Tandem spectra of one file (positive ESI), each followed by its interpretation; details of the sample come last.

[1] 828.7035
Tall, over 25%: 828.700 [C52H94NO6+ precursor] | Medium, 5 to 25%: 811.680 [C52H91O6+ loss of NH3] / 810.769 / 599.499 / 573.485 [C37H65O4+] | Short, up to 5%: 826.062 / 769.476 / 601.512 [C38H67NO4+•] / 597.489 [C39H65O4+] / 571.472 [C37H63O4+] / 557.452 / 545.453 / 543.437 / 533.455 [C34H61O4+] / 531.437 / 530.523 / 507.436 / 184.075
Call: Level 3: TG 49:5 | C52H90O6 | [M+NH4]+. It comes off at 9.7 min.

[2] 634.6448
Tall, over 25%: 634.646 [C42H84NO2+ precursor] | Medium, 5 to 25%: 616.636 [C42H82NO+ loss of H2O] / 368.387 [C24H50NO+] / 266.284 [C18H36N+] | Short, up to 5%: 617.613 / 617.572 / 616.592 / 369.348 / 284.298 / 268.301 [C18H38N+] / 265.185
Call: The ion is C42H84NO2+. It comes off at 9.1 min.

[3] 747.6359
Tall, over 25%: 747.629 | Medium, 5 to 25%: 640.630 / 184.074 [C5H15NO4P+] / 59.062 | Short, up to 5%: 88.076 [C4H10NO+] / 59.072
Call: [M+H]+ of SM 37:0;O2, C42H87N2O6P (rule-based lipid annotation). It comes off at 9.3 min.

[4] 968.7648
Tall, over 25%: 968.762 [C63H102NO6+ precursor] / 623.500 [C41H67O4+] | Medium, 5 to 25%: 951.735 / 649.516 [C43H69O4+] / 647.499 | Short, up to 5%: 965.646 / 671.497 [C44H65NO4+•] / 669.483 / 625.518 / 621.485 [C41H65O4+] / 385.271 / 339.288 [C21H39O3+] / 337.273 [C21H37O3+] / 311.236 / 269.225 / 267.211 / 203.180 / 201.164
Call: Formula only (level 4): ion C63H102NO6+; adduct uncertain. It comes off at 9.9 min.

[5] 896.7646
Tall, over 25%: 896.762 [C57H102NO6+ precursor] / 879.738 / 601.515 / 599.499 / 597.485 [C39H65O4+] | Medium, 5 to 25%: 861.727 / 625.515 / 623.500 [C41H67O4+] / 603.531 / 575.500 / 261.221 [C18H29O+] | Short, up to 5%: 893.883 / 573.484 / 549.485 / 339.289 [C21H39O3+] / 337.274 [C21H37O3+] / 263.237 [C18H31O+] / 243.211
Call: The ion is best explained as C57H102NO6+. It comes off at 10.1 min.

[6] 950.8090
Tall, over 25%: 950.812 [C61H108NO6+ precursor] / 605.549 [C39H73O4+] | Medium, 5 to 25%: 933.785 / 651.532 [C43H71O4+] / 649.517 [C43H69O4+] / 603.532 [C39H71O4+] | Short, up to 5%: 677.550 / 653.546 / 629.550 / 623.503 / 341.304 / 339.289 / 311.237 [C22H31O+] / 293.225
Call: The ion is C61H108NO6+. Likely class: Glycerolipids. It comes off at 10.6 min.

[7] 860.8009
Tall, over 25%: 860.801 [C55H106NO5+ precursor] / 587.537 [C39H71O3+] / 563.537 [C37H71O3+] / 561.521 [C37H69O3+] | Medium, 5 to 25%: 843.773 / 601.516 / 589.555 [C39H73O3+] / 575.501 [C37H67O4+] | Short, up to 5%: 825.767 / 603.526 / 577.508 / 573.493 / 565.555 [C37H73O3+] / 537.521
Call: Level 4: C55H106NO5+. It comes off at 10.8 min.

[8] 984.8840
Tall, over 25%: 984.892 [C63H118NO6+ precursor] | Medium, 5 to 25%: 967.866 [C63H115O6+ loss of NH3] / 687.626 [C45H83O4+] / 685.613 [C45H81O4+] / 601.521 [C39H69O4+] / 599.501 [C39H67O4+] | Short, up to 5%: 966.949 / 790.622 / 790.588 / 713.650 [C47H85O4+] / 711.630 [C47H83O4+] / 689.640 / 683.592 / 663.623 / 661.621 / 659.603 [C43H79O4+] / 603.531 / 263.242
Call: Likely formula C63H114O6 ([M+NH4]+, ion C63H118NO6+). Likely class: Glycerolipids. It comes off at 11.2 min.

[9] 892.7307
Tall, over 25%: 892.735 [C57H98NO6+ precursor] / 597.485 [C39H65O4+] | Medium, 5 to 25%: 875.706 / 599.500 [C39H67O4+] / 595.469 [C39H63O4+] | Short, up to 5%: 857.697 [C57H93O5+ loss of H2O + NH3] / 619.528 / 593.511 / 593.453 / 577.512 / 573.481 / 572.470 / 571.464 / 547.461 / 337.273 [C21H37O3+] / 261.222 [C18H29O+]
Call: The ion is C57H98NO6+. Likely class: Glycerolipids. It comes off at 9.7 min.

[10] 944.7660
Tall, over 25%: 944.762 [C61H102NO6+ precursor] / 599.501 [C39H67O4+] | Medium, 5 to 25%: 927.738 / 647.501 [C43H67O4+] / 625.515 / 623.501 [C41H67O4+] | Short, up to 5%: 941.727 / 909.730 / 649.516 [C43H69O4+] / 645.485 [C43H65O4+] / 621.485 / 601.514 / 597.485 [C39H65O4+] / 339.288 / 337.273 [C21H37O3+] / 311.236 [C22H31O+] / 293.226 / 269.225
Call: Level 4: C61H102NO6+. It comes off at 10.0 min.

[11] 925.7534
Tall, over 25%: 925.761 [C57H101N2O7+ precursor] | Medium, 5 to 25%: 908.648 / 571.469 | Short, up to 5%: 908.801 / 908.712 / 893.707 [C56H95NO7+•] / 731.605 [C45H81NO6+•] / 623.511 [C37H69NO6+•] / 621.501 [C40H65N2O3+] / 621.469 / 619.460 [C37H63O7+] / 597.510 [C36H69O6+] / 597.490 [C39H65O4+] / 597.465 [C37H61N2O4+] / 534.439 [C29H60NO7+] / 184.070 / 59.062
Call: The ion is C57H101N2O7+. This ion alone may not settle the call. It comes off at 9.7 min.

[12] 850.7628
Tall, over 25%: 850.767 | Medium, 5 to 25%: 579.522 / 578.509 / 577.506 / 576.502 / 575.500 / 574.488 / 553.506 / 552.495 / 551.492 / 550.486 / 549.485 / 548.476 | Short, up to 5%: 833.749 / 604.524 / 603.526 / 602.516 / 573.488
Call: No annotation. It comes off at 10.2 min.

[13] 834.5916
Tall, over 25%: 834.596 [C48H85NO8P+ precursor] | Medium, 5 to 25%: 184.073 [C5H15NO4P+] | Short, up to 5%: 831.938 / 823.647 / 817.787 / 817.746 / 817.692 / 816.765 / 578.516 [C36H68NO4+] / 577.512 / 575.486 / 574.492 / 563.484 / 562.493 [C32H69NO4P+] / 537.472 [C37H61O2+] / 536.469 [C33H62NO4+] / 535.463 / 59.063
Call: phosphatidylcholine; PC 40:6; C48H84NO8P; [M+H]+. Sum composition; the individual chains are not resolved. It comes off at 10.0 min.

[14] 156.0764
Tall, over 25%: 156.077 [C6H10N3O2+ precursor] / 110.072 [C5H8N3+ histidine immonium] | Medium, 5 to 25%: 95.061 [C5H7N2+ loss of CH3NO2] / 93.046 / 83.062 / 82.054 / 81.046 / 56.052
Call: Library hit: histidine; C6H9N3O2; [M+H]+; c1(CC(N)C(=O)O)cnc[nH]1. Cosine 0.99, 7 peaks. It comes off at 18.0 min.

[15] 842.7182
Tall, over 25%: 842.716 [C53H96NO6+ precursor] / 547.469 [C35H63O4+] / 545.454 [C35H61O4+] | Medium, 5 to 25%: 825.692 / 599.500 / 597.485 [C39H65O4+] / 573.484 / 571.469 | Short, up to 5%: 840.010 / 807.682 / 601.513 / 575.500 / 543.439 [C35H59O4+] / 337.274 / 317.246 / 311.257 / 263.237 / 261.220
Call: The ion is best explained as C53H96NO6+. It comes off at 9.8 min.

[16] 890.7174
Tall, over 25%: 890.722 [C57H96NO6+ precursor] | Medium, 5 to 25%: 873.710 / 617.515 [C39H69O5+] / 591.494 / 571.469 | Short, up to 5%: 621.483 / 619.466 / 603.534 [C39H71O4+] / 597.485 [C39H65O4+] / 595.471 [C39H63O4+] / 593.511 [C37H69O5+] / 593.454 [C39H61O4+] / 577.515 / 575.506 [C37H67O4+] / 569.454 [C37H61O4+] / 545.458 [C35H61O4+] / 337.270 / 285.221 [C20H29O+]
Call: triacylglycerol; TG 54:9; C57H92O6; [M+NH4]+. Only the total of carbons and double bonds is known. It comes off at 9.6 min.

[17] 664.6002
Tall, over 25%: 664.607 [C45H78NO2+ precursor] / 646.647 / 369.351 [C27H45+] | Medium, 5 to 25%: 647.569 / 628.629 / 384.331 / 383.322 / 367.336 [C27H43+] / 264.271 [C18H34N+] | Short, up to 5%: 496.279 / 383.338 / 282.278 / 278.285 / 243.214 / 175.149 / 161.131
Call: The ion is C45H78NO2+. It comes off at 9.3 min.

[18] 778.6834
Tall, over 25%: 778.682 | Medium, 5 to 25%: 743.616 / 577.522 [C37H69O4+] / 535.467 / 533.449 [C33H59NO4+•] / 522.516 / 521.456 [C33H61O4+] / 507.439 [C32H59O4+] / 505.421 / 481.425 [C30H57O4+] / 479.408 [C30H55O4+] | Short, up to 5%: 761.625 / 760.754 / 575.497 [C36H65NO4+•] / 547.473 [C35H63O4+] / 540.531 [C38H68O+•] / 519.443 [C33H59O4+] / 493.421
Call: Level 4: C48H92NO6+. It comes off at 9.8 min.

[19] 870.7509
Tall, over 25%: 870.747 [C55H100NO6+ precursor] / 853.723 / 599.499 / 597.485 [C39H65O4+] / 575.500 / 573.483 / 571.469 [C37H63O4+] | Medium, 5 to 25%: 867.947 / 835.713 / 601.515 / 263.237 [C18H31O+] / 261.221 [C18H29O+] | Short, up to 5%: 337.273 [C21H37O3+] / 311.258 / 237.221
Call: Level 4: C55H100NO6+. It comes off at 10.0 min.

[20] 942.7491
Tall, over 25%: 942.746 [C61H100NO6+ precursor] / 623.500 | Medium, 5 to 25%: 925.722 / 645.482 / 621.483 / 597.484 / 337.273 [C21H37O3+] | Short, up to 5%: 939.723 / 907.723 / 647.498 / 643.467 / 339.288 [C21H39O3+] / 287.237 / 285.220 [C20H29O+] / 269.227 / 267.209 / 203.178 / 201.165
Call: Level 4: C61H100NO6+. It comes off at 9.8 min.

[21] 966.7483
Tall, over 25%: 966.747 [C63H100NO6+ precursor] | Medium, 5 to 25%: 949.722 / 647.500 [C43H67O4+] / 621.484 | Short, up to 5%: 931.716 / 669.487 [C45H65O4+] / 645.482 / 623.501 / 337.273 [C21H37O3+] / 311.236 [C22H31O+] / 293.228 / 285.221 / 267.211 / 201.164 [C15H21+]
Call: Precursor ion composition C63H100NO6+; no structure assigned. It comes off at 9.7 min.

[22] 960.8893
Tall, over 25%: 960.888 [C61H118NO6+ precursor] | Medium, 5 to 25%: 687.623 [C44H81NO4+•] / 663.626 [C43H83O4+] / 661.610 [C43H81O4+] / 603.531 [C39H71O4+] / 577.519 [C37H69O4+] / 575.501 [C37H67O4+] | Short, up to 5%: 943.875 [C61H115O6+ loss of NH3] / 715.654 / 689.638 [C44H83NO4+•] / 659.594 [C43H79O4+] / 605.546 / 549.486
Call: Formula only (level 4): ion C61H118NO6+; adduct uncertain. It comes off at 11.4 min.

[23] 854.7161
Tall, over 25%: 854.720 [C54H96NO6+ precursor] | Medium, 5 to 25%: 837.693 [C54H93O6+ loss of NH3] / 599.501 [C39H67O4+] / 597.489 [C39H65O4+] / 535.469 / 533.457 [C34H61O4+] | Short, up to 5%: 836.787 / 819.691 [C54H91O5+ loss of H2O + NH3] / 625.509 / 623.501 [C41H67O4+] / 601.516 / 583.474 [C38H63O4+] / 575.504 [C37H67O4+] / 561.481 / 559.468 / 557.455 [C36H61O4+] / 555.431 / 521.454 [C33H61O4+]
Call: triacylglycerol; TG 51:6; C54H92O6; [M+NH4]+. It comes off at 9.8 min.

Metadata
Sample origin: Homo sapiens
Time: baseline
Material: serum
Clinical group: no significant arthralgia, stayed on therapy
Treatment: before aromatase inhibitor therapy
Method: positive mode
Data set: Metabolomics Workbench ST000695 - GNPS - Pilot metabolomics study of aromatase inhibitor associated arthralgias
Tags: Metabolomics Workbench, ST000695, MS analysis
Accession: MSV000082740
